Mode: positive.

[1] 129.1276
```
53.9396, Intensität 4
55.0548, Intensität 31 = C4H7+ (loss of C4H10O)
55.9350, Intensität 34
57.0704, Intensität 9 = C4H9+ (loss of C4H8O)
59.0497, Intensität 14 = C3H7O+ (loss of C5H10)
69.0704, Intensität 100 = C5H9+ (loss of C3H8O)
71.0496, Intensität 4
71.0860, Intensität 6 = C5H11+ (loss of C3H6O)
73.0651, Intensität 12 = C4H9O+ (loss of C4H8)
82.0735, Intensität 8
83.0859, Intensität 22 = C6H11+ (loss of C2H6O)
88.9687, Intensität 6
111.0800, Intensität 7
111.1166, Intensität 8 = C8H15+ (loss of H2O)
113.0188, Intensität 10
115.0148, Intensität 35
127.0341, Intensität 6
129.1271, Intensität 4 = precursor
```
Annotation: C8H17O+; most likely C8H16O as [M+H]+. No structure assigned. Confidence 0.94. Retention 587 s.
Possible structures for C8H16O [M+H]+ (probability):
  1-Octen-3-ol, C=CC(O)CCCCC 27%
  2-methylhept-3-en-2-ol, CCCC=CC(C)(C)O 5%
  2-Octen-4-ol, CC=CC(O)CCCC 3%
  something else 65%

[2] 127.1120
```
55.0547, Intensität 9 = C4H7+ (loss of C4H8O)
55.9350, Intensität 18
57.0342, Intensität 47 = C3H5O+ (loss of C5H10)
67.0548, Intensität 39 = C5H7+ (loss of C3H8O)
69.0703, Intensität 9 = C5H9+ (loss of C3H6O)
71.0495, Intensität 10 = C4H7O+ (loss of C4H8)
79.0545, Intensität 11 = C6H7+ (loss of C2H8O)
81.0703, Intensität 100 = C6H9+ (loss of C2H6O)
84.9600, Intensität 11
85.0652, Intensität 35 = C5H9O+ (loss of C3H6)
99.0035, Intensität 15
99.0807, Intensität 66 = C6H11O+ (loss of C2H4)
100.0245, Intensität 10
105.0029, Intensität 8
109.0650, Intensität 12
109.1014, Intensität 42 = C8H13+ (loss of H2O)
113.0190, Intensität 56
127.1116, Intensität 7 = precursor
```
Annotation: C8H15O+; most likely C8H14O as [M+H]+. No structure assigned. Confidence 0.91. Retention 591 s.

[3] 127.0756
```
55.9352, Intensität 24
57.0341, Intensität 60 = C3H5O+ (loss of C4H6O)
67.0548, Intensität 30 = C5H7+ (loss of C2H4O2)
69.0704, Intensität 11 = C5H9+ (loss of C2H2O2)
71.0496, Intensität 13 = C4H7O+ (loss of C3H4O)
79.0546, Intensität 13 = C6H7+ (loss of CH4O2)
81.0703, Intensität 100 = C6H9+ (loss of CH2O2)
84.9601, Intensität 81
85.0652, Intensität 44 = C5H9O+ (loss of C2H2O)
99.0034, Intensität 13
99.0808, Intensität 88 = C6H11O+ (loss of CO)
102.9706, Intensität 18
105.0037, Intensität 11
109.0652, Intensität 14 = C7H9O+ (loss of H2O)
109.1015, Intensität 53
113.0191, Intensität 55
120.9811, Intensität 10
127.0754, Intensität 11 = precursor
```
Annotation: The ion is C7H11O2+. Confidence 0.99. Retention 593 s.
Possible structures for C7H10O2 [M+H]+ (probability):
  CC1CC(C)C(=O)C1=O 25%
  3,4-Dimethyl-1,2-cyclopentanedione, CC1CC(=O)C(=O)C1C 10%
  3-Methyl-1,2-cyclohexanedione, CC1CCCC(=O)C1=O 6%
  something else 59%

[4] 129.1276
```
55.0549, Intensität 35 = C4H7+ (loss of C4H10O)
55.9350, Intensität 34
57.0705, Intensität 14 = C4H9+ (loss of C4H8O)
59.0471, Intensität 3
59.0497, Intensität 18 = C3H7O+ (loss of C5H10)
69.0704, Intensität 100 = C5H9+ (loss of C3H8O)
71.0859, Intensität 4 = C5H11+ (loss of C3H6O)
73.0653, Intensität 10 = C4H9O+ (loss of C4H8)
83.0859, Intensität 27 = C6H11+ (loss of C2H6O)
84.0891, Intensität 4
88.9688, Intensität 8
111.0804, Intensität 5
111.1170, Intensität 11 = C8H15+ (loss of H2O)
113.0191, Intensität 10
115.0148, Intensität 40
118.9674, Intensität 6
127.0345, Intensität 11
129.1274, Intensität 6 = precursor
```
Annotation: C8H17O+; most likely C8H16O as [M+H]+. No structure assigned. Confidence 0.92. Retention 594 s.
Possible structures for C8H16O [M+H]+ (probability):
  1-Octen-3-ol, C=CC(O)CCCCC 44%
  something else 56%

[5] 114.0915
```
55.0546, Intensität 11 = C4H7+ (loss of C2H5NO)
69.0703, Intensität 14 = C5H9+ (loss of CH3NO)
73.0653, Intensität 6 = C4H9O+ (loss of C2H3N)
79.0543, Intensität 7 = C6H7+ (loss of H2O + NH3)
90.9484, Intensität 6
114.0915, Intensität 100 = precursor
```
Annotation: The ion is C6H12NO+. Confidence 1.00. Retention 596 s.

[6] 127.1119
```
55.0547, Intensität 12 = C4H7+ (loss of C4H8O)
55.9349, Intensität 18
57.0341, Intensität 9 = C3H5O+ (loss of C5H10)
67.0548, Intensität 26 = C5H7+ (loss of C3H8O)
69.0705, Intensität 9 = C5H9+ (loss of C3H6O)
71.0496, Intensität 11 = C4H7O+ (loss of C4H8)
79.0546, Intensität 18 = C6H7+ (loss of C2H8O)
81.0703, Intensität 100 = C6H9+ (loss of C2H6O)
83.0857, Intensität 9 = C6H11+ (loss of C2H4O)
84.9600, Intensität 11
85.0654, Intensität 28 = C5H9O+ (loss of C3H6)
99.0036, Intensität 19
100.0247, Intensität 9
105.0034, Intensität 11
109.0650, Intensität 19
109.1014, Intensität 45 = C8H13+ (loss of H2O)
113.0191, Intensität 85
118.0346, Intensität 10
```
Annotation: C8H15O+; most likely C8H14O as [M+H]+. No structure assigned. Confidence 0.92. Retention 600 s.

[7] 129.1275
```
53.9395, Intensität 4
55.0548, Intensität 32 = C4H7+ (loss of C4H10O)
55.9350, Intensität 38
57.0703, Intensität 12 = C4H9+ (loss of C4H8O)
59.0497, Intensität 17 = C3H7O+ (loss of C5H10)
69.0703, Intensität 100 = C5H9+ (loss of C3H8O)
70.0741, Intensität 4
71.0495, Intensität 5 = C4H7O+ (loss of C4H10)
71.0859, Intensität 8 = C5H11+ (loss of C3H6O)
73.0651, Intensität 14 = C4H9O+ (loss of C4H8)
83.0858, Intensität 25 = C6H11+ (loss of C2H6O)
88.9527, Intensität 6
88.9686, Intensität 7
111.0806, Intensität 9
111.1168, Intensität 12 = C8H15+ (loss of H2O)
113.0190, Intensität 13
115.0147, Intensität 53
127.0343, Intensität 13
```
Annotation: C8H17O+; most likely C8H16O as [M+H]+. No structure assigned. Confidence 0.93. Retention 600 s.
Possible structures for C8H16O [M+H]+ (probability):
  1-Octen-3-ol, C=CC(O)CCCCC 44%
  something else 56%

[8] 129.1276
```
53.9396, Intensität 4
55.0549, Intensität 35 = C4H7+ (loss of C4H10O)
55.9350, Intensität 37
57.0703, Intensität 13 = C4H9+ (loss of C4H8O)
59.0498, Intensität 17 = C3H7O+ (loss of C5H10)
69.0703, Intensität 100 = C5H9+ (loss of C3H8O)
71.0858, Intensität 6 = C5H11+ (loss of C3H6O)
72.9374, Intensität 4
73.0651, Intensität 9 = C4H9O+ (loss of C4H8)
83.0858, Intensität 26 = C6H11+ (loss of C2H6O)
88.9528, Intensität 5
88.9685, Intensität 6
111.0804, Intensität 9
111.1167, Intensität 12 = C8H15+ (loss of H2O)
113.0190, Intensität 16
115.0147, Intensität 38
127.0342, Intensität 11
129.1262, Intensität 4 = precursor
```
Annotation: C8H17O+; most likely C8H16O as [M+H]+. No structure assigned. Confidence 0.92. Retention 607 s.
Possible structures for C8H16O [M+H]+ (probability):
  1-Octen-3-ol, C=CC(O)CCCCC 44%
  something else 56%

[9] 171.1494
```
55.0549, Intensität 9 = C4H7+
57.0704, Intensität 1
69.0705, Intensität 6 = C5H9+
72.0449, Intensität 25 = C3H6NO+ (loss of C6H13N)
83.0860, Intensität 23 = C6H11+ (loss of C3H8N2O)
84.9601, Intensität 4
89.0713, Intensität 54 = C3H9N2O+ (loss of C6H10)
93.0704, Intensität 1
97.1013, Intensität 2 = C7H13+ (loss of C2H6N2O)
102.9709, Intensität 1
107.0858, Intensität 5 = C8H11+ (loss of CH8N2O)
111.0806, Intensität 3 = C7H11O+ (loss of C2H8N2)
125.0961, Intensität 3 = C8H13O+ (loss of CH6N2)
125.1323, Intensität 2
126.9554, Intensität 3
135.1174, Intensität 1
144.9659, Intensität 2
171.1492, Intensität 100 = precursor
```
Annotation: C9H19N2O+; most likely C9H18N2O as [M+H]+. No structure assigned. Confidence 0.91. Retention 610 s.
Possible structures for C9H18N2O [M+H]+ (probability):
  3-Cyclohexyl-1,1-dimethylurea, CN(C)C(=O)NC1CCCCC1 49%
  something else 51%

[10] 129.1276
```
53.9397, Intensität 4
55.0548, Intensität 31 = C4H7+ (loss of C4H10O)
55.9350, Intensität 28
57.0704, Intensität 9 = C4H9+ (loss of C4H8O)
59.0497, Intensität 14 = C3H7O+ (loss of C5H10)
59.9062, Intensität 3
69.0703, Intensität 100 = C5H9+ (loss of C3H8O)
71.0858, Intensität 7 = C5H11+ (loss of C3H6O)
73.0653, Intensität 13 = C4H9O+ (loss of C4H8)
83.0497, Intensität 4
83.0859, Intensität 26 = C6H11+ (loss of C2H6O)
88.9528, Intensität 3
88.9690, Intensität 6
111.0805, Intensität 7
111.1169, Intensität 9 = C8H15+ (loss of H2O)
113.0190, Intensität 18
115.0148, Intensität 48
127.0348, Intensität 14
```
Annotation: C8H17O+; most likely C8H16O as [M+H]+. No structure assigned. Confidence 0.93. Retention 614 s.
Possible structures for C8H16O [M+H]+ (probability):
  1-Octen-3-ol, C=CC(O)CCCCC 44%
  something else 56%

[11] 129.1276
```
53.9397, Intensität 7
55.0549, Intensität 39 = C4H7+ (loss of C4H10O)
55.9350, Intensität 36
57.0704, Intensität 14 = C4H9+ (loss of C4H8O)
59.0497, Intensität 21 = C3H7O+ (loss of C5H10)
69.0704, Intensität 100 = C5H9+ (loss of C3H8O)
71.0860, Intensität 8 = C5H11+ (loss of C3H6O)
72.0639, Intensität 4
73.0652, Intensität 11 = C4H9O+ (loss of C4H8)
83.0859, Intensität 35 = C6H11+ (loss of C2H6O)
88.9529, Intensität 8
88.9687, Intensität 11
111.0807, Intensität 11
111.1170, Intensität 12 = C8H15+ (loss of H2O)
113.0189, Intensität 17
115.0148, Intensität 73
118.9675, Intensität 4
127.0352, Intensität 20
```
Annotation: C8H17O+; most likely C8H16O as [M+H]+. No structure assigned. Confidence 0.93. Retention 621 s.
Possible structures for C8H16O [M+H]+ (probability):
  1-Octen-3-ol, C=CC(O)CCCCC 44%
  something else 56%

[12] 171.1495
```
53.9395, Intensität 1
55.0549, Intensität 4 = C4H7+
69.0703, Intensität 7 = C5H9+
72.0449, Intensität 25 = C3H6NO+ (loss of C6H13N)
83.0860, Intensität 7 = C6H11+ (loss of C3H8N2O)
84.9603, Intensität 4
89.0713, Intensität 53 = C3H9N2O+ (loss of C6H10)
97.1014, Intensität 3 = C7H13+ (loss of C2H6N2O)
107.0858, Intensität 2
111.0804, Intensität 2 = C7H11O+ (loss of C2H8N2)
121.9504, Intensität 1
125.0961, Intensität 1
125.1327, Intensität 2
126.9554, Intensität 2
135.0808, Intensität 1
144.9658, Intensität 3
153.0916, Intensität 2
171.1492, Intensität 100 = precursor
```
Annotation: C9H19N2O+; most likely C9H18N2O as [M+H]+. No structure assigned. Confidence 0.90. Retention 623 s.
Possible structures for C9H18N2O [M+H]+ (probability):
  3-Cyclohexyl-1,1-dimethylurea, CN(C)C(=O)NC1CCCCC1 49%
  something else 51%

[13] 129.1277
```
55.0549, Intensität 32 = C4H7+ (loss of C4H10O)
55.9350, Intensität 38
57.0704, Intensität 9 = C4H9+ (loss of C4H8O)
59.0496, Intensität 14 = C3H7O+ (loss of C5H10)
69.0704, Intensität 100 = C5H9+ (loss of C3H8O)
70.0735, Intensität 5
71.0860, Intensität 8 = C5H11+ (loss of C3H6O)
73.0653, Intensität 15 = C4H9O+ (loss of C4H8)
83.0859, Intensität 34 = C6H11+ (loss of C2H6O)
88.9531, Intensität 6
88.9689, Intensität 7
111.0805, Intensität 10
111.1169, Intensität 10 = C8H15+ (loss of H2O)
113.0188, Intensität 18
115.0148, Intensität 54
118.9674, Intensität 5
127.0343, Intensität 15
129.1274, Intensität 6 = precursor
```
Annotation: C8H17O+; most likely C8H16O as [M+H]+. No structure assigned. Confidence 0.93. Retention 628 s.
Possible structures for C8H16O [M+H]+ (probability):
  1-Octen-3-ol, C=CC(O)CCCCC 44%
  something else 56%

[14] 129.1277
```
55.0548, Intensität 32 = C4H7+ (loss of C4H10O)
55.9351, Intensität 33
57.0704, Intensität 13 = C4H9+ (loss of C4H8O)
59.0497, Intensität 18 = C3H7O+ (loss of C5H10)
69.0704, Intensität 100 = C5H9+ (loss of C3H8O)
70.9583, Intensität 4
71.0860, Intensität 7 = C5H11+ (loss of C3H6O)
73.0652, Intensität 11 = C4H9O+ (loss of C4H8)
83.0859, Intensität 28 = C6H11+ (loss of C2H6O)
85.1013, Intensität 4 = C6H13+ (loss of C2H4O)
88.9527, Intensität 4
88.9687, Intensität 7
111.0804, Intensität 8
111.1170, Intensität 11 = C8H15+ (loss of H2O)
113.0188, Intensität 16
113.9642, Intensität 5
115.0147, Intensität 60
127.0345, Intensität 13
```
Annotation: C8H17O+; most likely C8H16O as [M+H]+. No structure assigned. Confidence 0.93. Retention 634 s.
Possible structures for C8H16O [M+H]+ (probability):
  1-Octen-3-ol, C=CC(O)CCCCC 44%
  something else 56%

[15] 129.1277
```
55.0549, Intensität 44 = C4H7+ (loss of C4H10O)
55.9350, Intensität 30
57.0705, Intensität 10 = C4H9+ (loss of C4H8O)
59.0497, Intensität 15 = C3H7O+ (loss of C5H10)
69.0704, Intensität 100 = C5H9+ (loss of C3H8O)
71.0859, Intensität 8 = C5H11+ (loss of C3H6O)
72.9376, Intensität 5
73.0652, Intensität 14 = C4H9O+ (loss of C4H8)
83.0859, Intensität 44 = C6H11+ (loss of C2H6O)
88.9527, Intensität 5
88.9688, Intensität 5
111.0807, Intensität 9
111.1170, Intensität 8 = C8H15+ (loss of H2O)
113.0189, Intensität 14
115.0148, Intensität 54
118.9674, Intensität 6
127.0348, Intensität 13
```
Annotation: C8H17O+; most likely C8H16O as [M+H]+. No structure assigned. Confidence 0.93. Retention 641 s.
Possible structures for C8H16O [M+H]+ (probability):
  1-Octen-3-ol, C=CC(O)CCCCC 44%
  something else 56%

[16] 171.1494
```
55.0549, Intensität 9 = C4H7+
57.0705, Intensität 1
69.0704, Intensität 8 = C5H9+
72.0449, Intensität 27 = C3H6NO+ (loss of C6H13N)
81.0702, Intensität 2
83.0860, Intensität 18 = C6H11+ (loss of C3H8N2O)
84.9601, Intensität 3
89.0713, Intensität 57 = C3H9N2O+ (loss of C6H10)
93.0701, Intensität 1
102.9705, Intensität 1
107.0857, Intensität 3 = C8H11+ (loss of CH8N2O)
111.0806, Intensität 3 = C7H11O+ (loss of C2H8N2)
121.9499, Intensität 2
125.0959, Intensität 2 = C8H13O+ (loss of CH6N2)
125.1326, Intensität 2
126.9554, Intensität 3
144.9664, Intensität 4
171.1492, Intensität 100 = precursor
```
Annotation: C9H19N2O+; most likely C9H18N2O as [M+H]+. No structure assigned. Confidence 0.91. Retention 642 s.
Possible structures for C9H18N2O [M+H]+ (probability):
  3-Cyclohexyl-1,1-dimethylurea, CN(C)C(=O)NC1CCCCC1 49%
  something else 51%

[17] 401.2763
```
70.0654, Intensität 2
72.0813, Intensität 22 = C4H10N+
84.0449, Intensität 1
84.0814, Intensität 1
86.0968, Intensität 100 = C5H12N+
87.1001, Intensität 1
118.0859, Intensität 3
120.0813, Intensität 2
129.1016, Intensität 1
143.1179, Intensität 41 = C7H15N2O+
171.1127, Intensität 53 = C8H15N2O2+
172.1162, Intensität 3
185.1646, Intensität 6 = C10H21N2O+
213.1600, Intensität 3
231.1703, Intensität 69 = C11H23N2O3+
232.1730, Intensität 4
239.1754, Intensität 6 = C13H23N2O2+
284.1967, Intensität 18 = C14H26N3O3+
```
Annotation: C19H37N4O5+; most likely C19H36N4O5 as [M+H]+. No structure assigned. Confidence 1.00. Retention 643 s.

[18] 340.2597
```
64.9662, Intensität 2
64.9694, Intensität 13
72.0811, Intensität 2
86.0968, Intensität 3
96.0810, Intensität 5 = C6H10N+
113.1074, Intensität 2
114.0917, Intensität 6 = C6H12NO+
120.0811, Intensität 1
129.1021, Intensität 1
209.1649, Intensität 17 = C12H21N2O+
210.1674, Intensität 1
226.1915, Intensität 2
227.1751, Intensität 13 = C12H23N2O2+
228.1799, Intensität 1
322.2200, Intensität 2
322.2486, Intensität 78 = C18H32N3O2+ (loss of H2O)
323.2523, Intensität 12
340.2593, Intensität 100 = precursor
```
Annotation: The ion is C18H34N3O3+. Class: Lactams. Confidence 1.00. Retention 647 s.

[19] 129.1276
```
53.9396, Intensität 5
55.0549, Intensität 42 = C4H7+ (loss of C4H10O)
55.9350, Intensität 47
57.0705, Intensität 12 = C4H9+ (loss of C4H8O)
59.0497, Intensität 13 = C3H7O+ (loss of C5H10)
69.0704, Intensität 100 = C5H9+ (loss of C3H8O)
71.0860, Intensität 10 = C5H11+ (loss of C3H6O)
72.9378, Intensität 4
73.0652, Intensität 17 = C4H9O+ (loss of C4H8)
83.0858, Intensität 34 = C6H11+ (loss of C2H6O)
88.9531, Intensität 7
88.9688, Intensität 9
111.0806, Intensität 9
111.1171, Intensität 11 = C8H15+ (loss of H2O)
113.0190, Intensität 28
113.9640, Intensität 4
115.0147, Intensität 77
127.0344, Intensität 18
```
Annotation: C8H17O+; most likely C8H16O as [M+H]+. No structure assigned. Confidence 0.94. Retention 648 s.
Possible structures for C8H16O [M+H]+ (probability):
  1-Octen-3-ol, C=CC(O)CCCCC 44%
  something else 56%

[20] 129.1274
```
53.9397, Intensität 5
55.0549, Intensität 33 = C4H7+ (loss of C4H10O)
55.9350, Intensität 36
57.0704, Intensität 15 = C4H9+ (loss of C4H8O)
59.0497, Intensität 16 = C3H7O+ (loss of C5H10)
69.0704, Intensität 100 = C5H9+ (loss of C3H8O)
71.0860, Intensität 5 = C5H11+ (loss of C3H6O)
72.9376, Intensität 5
73.0653, Intensität 16 = C4H9O+ (loss of C4H8)
79.0951, Intensität 4
83.0859, Intensität 25 = C6H11+ (loss of C2H6O)
88.9527, Intensität 5
88.9688, Intensität 7
111.0806, Intensität 10
111.1169, Intensität 12 = C8H15+ (loss of H2O)
113.0190, Intensität 20
115.0146, Intensität 67
127.0345, Intensität 17
```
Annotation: C8H17O+; most likely C8H16O as [M+H]+. No structure assigned. Confidence 0.93. Retention 655 s.
Possible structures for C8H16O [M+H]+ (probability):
  1-Octen-3-ol, C=CC(O)CCCCC 44%
  something else 56%

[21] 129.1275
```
55.0549, Intensität 36 = C4H7+ (loss of C4H10O)
55.9350, Intensität 34
57.0704, Intensität 12 = C4H9+ (loss of C4H8O)
59.0498, Intensität 18 = C3H7O+ (loss of C5H10)
69.0704, Intensität 100 = C5H9+ (loss of C3H8O)
71.0861, Intensität 4 = C5H11+ (loss of C3H6O)
73.0652, Intensität 11 = C4H9O+ (loss of C4H8)
83.0859, Intensität 31 = C6H11+ (loss of C2H6O)
88.9530, Intensität 6
88.9688, Intensität 12
101.0260, Intensität 4
111.0807, Intensität 9
111.1169, Intensität 12 = C8H15+ (loss of H2O)
113.0191, Intensität 22
115.0147, Intensität 60
118.9674, Intensität 4
127.0347, Intensität 14
129.1272, Intensität 6 = precursor
```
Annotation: C8H17O+; most likely C8H16O as [M+H]+. No structure assigned. Confidence 0.93. Retention 662 s.
Possible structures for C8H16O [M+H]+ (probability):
  1-Octen-3-ol, C=CC(O)CCCCC 44%
  something else 56%

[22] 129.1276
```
55.0549, Intensität 40 = C4H7+ (loss of C4H10O)
55.9350, Intensität 29
57.0704, Intensität 12 = C4H9+ (loss of C4H8O)
59.0498, Intensität 17 = C3H7O+ (loss of C5H10)
69.0704, Intensität 100 = C5H9+ (loss of C3H8O)
70.0737, Intensität 5
71.0858, Intensität 5 = C5H11+ (loss of C3H6O)
73.0651, Intensität 11 = C4H9O+ (loss of C4H8)
83.0858, Intensität 27 = C6H11+ (loss of C2H6O)
88.9527, Intensität 5
88.9686, Intensität 7
111.0805, Intensität 10
111.1171, Intensität 12 = C8H15+ (loss of H2O)
113.0194, Intensität 15
115.0147, Intensität 56
118.9673, Intensität 4
127.0346, Intensität 18
129.1272, Intensität 4 = precursor
```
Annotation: C8H17O+; most likely C8H16O as [M+H]+. No structure assigned. Confidence 0.93. Retention 669 s.
Possible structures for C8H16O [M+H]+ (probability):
  1-Octen-3-ol, C=CC(O)CCCCC 44%
  something else 56%

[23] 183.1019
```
67.0547, Intensität 7 = C5H7+
72.9376, Intensität 8
95.0494, Intensität 12 = C6H7O+ (loss of C4H8O2)
95.0858, Intensität 97 = C7H11+ (loss of C3H4O3)
96.0892, Intensität 6
105.0337, Intensität 100 = C7H5O+ (loss of C3H10O2)
105.0700, Intensität 6 = C8H9+ (loss of C2H6O3)
106.0370, Intensität 5
109.1014, Intensität 6 = C8H13+ (loss of C2H2O3)
113.9639, Intensität 28
119.8339, Intensität 4
123.0805, Intensität 48 = C8H11O+ (loss of C2H4O2)
131.9744, Intensität 22
141.0905, Intensität 5 = C8H13O2+ (loss of C2H2O)
141.9590, Intensität 10
159.9690, Intensität 19
183.0987, Intensität 7
```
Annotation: The ion is C10H15O3+. Confidence 0.99. Retention 673 s.
Possible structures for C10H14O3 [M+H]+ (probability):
  3-oxaspiro[5.5]undecane-2,4-dione, O=C1CC2(CCCCC2)CC(=O)O1 24%
  something else 76%

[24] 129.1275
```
53.9399, Intensität 4
55.0549, Intensität 39 = C4H7+ (loss of C4H10O)
55.9350, Intensität 31
57.0704, Intensität 13 = C4H9+ (loss of C4H8O)
59.0498, Intensität 15 = C3H7O+ (loss of C5H10)
69.0704, Intensität 100 = C5H9+ (loss of C3H8O)
70.0739, Intensität 4
71.0860, Intensität 8 = C5H11+ (loss of C3H6O)
73.0652, Intensität 16 = C4H9O+ (loss of C4H8)
83.0860, Intensität 22 = C6H11+ (loss of C2H6O)
88.9529, Intensität 7
88.9688, Intensität 6
105.0029, Intensität 4
111.0806, Intensität 9
111.1172, Intensität 8 = C8H15+ (loss of H2O)
113.0192, Intensität 19
115.0148, Intensität 72
127.0345, Intensität 18
```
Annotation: C8H17O+; most likely C8H16O as [M+H]+. No structure assigned. Confidence 0.93. Retention 676 s.
Possible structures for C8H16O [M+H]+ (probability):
  1-Octen-3-ol, C=CC(O)CCCCC 44%
  something else 56%

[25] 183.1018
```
57.0705, Intensität 4
67.0547, Intensität 13 = C5H7+
71.0496, Intensität 5 = C4H7O+
95.0494, Intensität 12 = C6H7O+ (loss of C4H8O2)
95.0858, Intensität 100 = C7H11+ (loss of C3H4O3)
97.0643, Intensität 4
105.0336, Intensität 79 = C7H5O+ (loss of C3H10O2)
113.9637, Intensität 25
123.0804, Intensität 51 = C8H11O+ (loss of C2H4O2)
124.0839, Intensität 4
131.9738, Intensität 18
137.0956, Intensität 3
141.9583, Intensität 10
155.0705, Intensität 4 = C8H11O3+ (loss of C2H4)
159.9688, Intensität 14
183.1007, Intensität 6 = precursor
```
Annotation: The ion is C10H15O3+. Confidence 0.99. Retention 679 s.
Possible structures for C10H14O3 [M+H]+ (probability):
  3-oxaspiro[5.5]undecane-2,4-dione, O=C1CC2(CCCCC2)CC(=O)O1 24%
  something else 76%

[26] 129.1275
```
53.9397, Intensität 5
55.0549, Intensität 44 = C4H7+ (loss of C4H10O)
55.9350, Intensität 32
57.0704, Intensität 9 = C4H9+ (loss of C4H8O)
59.0497, Intensität 18 = C3H7O+ (loss of C5H10)
64.8935, Intensität 12
64.8972, Intensität 48
69.0704, Intensität 100 = C5H9+ (loss of C3H8O)
71.0859, Intensität 7 = C5H11+ (loss of C3H6O)
73.0652, Intensität 19 = C4H9O+ (loss of C4H8)
83.0859, Intensität 33 = C6H11+ (loss of C2H6O)
88.9528, Intensität 9
88.9685, Intensität 7
111.0808, Intensität 8
111.1169, Intensität 11 = C8H15+ (loss of H2O)
113.0190, Intensität 23
115.0147, Intensität 59
127.0344, Intensität 16
```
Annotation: C8H17O+; most likely C8H16O as [M+H]+. No structure assigned. Confidence 0.92. Retention 682 s.
Possible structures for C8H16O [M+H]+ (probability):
  1-Octen-3-ol, C=CC(O)CCCCC 44%
  something else 56%

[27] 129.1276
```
55.0549, Intensität 37 = C4H7+ (loss of C4H10O)
55.9350, Intensität 35
57.0705, Intensität 9 = C4H9+ (loss of C4H8O)
59.0498, Intensität 20 = C3H7O+ (loss of C5H10)
69.0704, Intensität 100 = C5H9+ (loss of C3H8O)
71.0859, Intensität 8 = C5H11+ (loss of C3H6O)
73.0652, Intensität 17 = C4H9O+ (loss of C4H8)
83.0495, Intensität 4
83.0860, Intensität 29 = C6H11+ (loss of C2H6O)
88.9530, Intensität 8
88.9688, Intensität 5
111.0808, Intensität 8
111.1170, Intensität 15 = C8H15+ (loss of H2O)
113.0190, Intensität 23
115.0148, Intensität 81
123.0146, Intensität 4
127.0347, Intensität 16
129.1277, Intensität 5 = precursor
```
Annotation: C8H17O+; most likely C8H16O as [M+H]+. No structure assigned. Confidence 0.94. Retention 689 s.
Possible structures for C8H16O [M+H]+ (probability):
  1-Octen-3-ol, C=CC(O)CCCCC 44%
  something else 56%

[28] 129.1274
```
53.9396, Intensität 5
55.0549, Intensität 41 = C4H7+ (loss of C4H10O)
55.9350, Intensität 41
57.0704, Intensität 16 = C4H9+ (loss of C4H8O)
59.0498, Intensität 30 = C3H7O+ (loss of C5H10)
69.0704, Intensität 100 = C5H9+ (loss of C3H8O)
71.0859, Intensität 12 = C5H11+ (loss of C3H6O)
73.0653, Intensität 18 = C4H9O+ (loss of C4H8)
83.0859, Intensität 31 = C6H11+ (loss of C2H6O)
88.9530, Intensität 9
101.0601, Intensität 13
111.0806, Intensität 11
111.1171, Intensität 12 = C8H15+ (loss of H2O)
113.0190, Intensität 28
115.0147, Intensität 76
118.9674, Intensität 4
127.0340, Intensität 18
129.1268, Intensität 6 = precursor
```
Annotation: C8H17O+; most likely C8H16O as [M+H]+. No structure assigned. Confidence 0.94. Retention 696 s.
Possible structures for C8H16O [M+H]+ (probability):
  1-Octen-3-ol, C=CC(O)CCCCC 44%
  something else 56%

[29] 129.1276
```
55.0549, Intensität 34 = C4H7+ (loss of C4H10O)
55.9351, Intensität 33
57.0705, Intensität 14 = C4H9+ (loss of C4H8O)
59.0497, Intensität 15 = C3H7O+ (loss of C5H10)
69.0704, Intensität 100 = C5H9+ (loss of C3H8O)
71.0497, Intensität 5 = C4H7O+ (loss of C4H10)
71.0860, Intensität 10 = C5H11+ (loss of C3H6O)
73.0652, Intensität 15 = C4H9O+ (loss of C4H8)
83.0860, Intensität 25 = C6H11+ (loss of C2H6O)
85.1014, Intensität 6 = C6H13+ (loss of C2H4O)
88.9530, Intensität 8
88.9686, Intensität 7
111.0807, Intensität 7
111.1170, Intensität 12 = C8H15+ (loss of H2O)
113.0191, Intensität 29
115.0148, Intensität 69
127.0348, Intensität 20
129.1276, Intensität 4 = precursor
```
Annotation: C8H17O+; most likely C8H16O as [M+H]+. No structure assigned. Confidence 0.94. Retention 703 s.
Possible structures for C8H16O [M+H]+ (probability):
  1-Octen-3-ol, C=CC(O)CCCCC 44%
  something else 56%

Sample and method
Organism: Pavona decussata
Instrument: ThermoTM Q-ExactiveTM mass spectrometer
Preparation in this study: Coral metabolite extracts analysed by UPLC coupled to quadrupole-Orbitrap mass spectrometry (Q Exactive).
Material: coral
Study: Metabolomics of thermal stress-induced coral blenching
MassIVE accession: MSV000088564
